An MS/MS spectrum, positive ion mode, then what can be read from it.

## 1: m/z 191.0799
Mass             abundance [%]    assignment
62.9613          5
88.0830          4
92.0485          5                C6H6N+
104.0487         15               C7H6N+
105.0559         5
108.9026         5
111.0862         4
115.9185         6
119.0650         5
131.0602         100              C8H7N2+ (piece *Cc1nc2ccccc2[nH]1)
132.0648         24
133.0760         20
134.0658         6
145.0757         51               C9H9N2+
146.0832         11
161.0772         5
161.1240         5
172.7848         4
173.0707         85               C10H9N2O+
174.0751         7
191.0829         7                precursor
-> Level 2: Procodazole | C10H10N2O2 | [M+H]+ | O=C(O)CCc1nc2ccccc2[nH]1. (Organoheterocyclic compounds > Benzimidazoles). Observed at 46 s.

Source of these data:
Mass spectrometer: impact
Material: sea surface water
Extract: C18 solid-phase filter
Method: injection 20 uL
Study: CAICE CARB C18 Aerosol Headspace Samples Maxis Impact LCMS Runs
Tags: CAICE
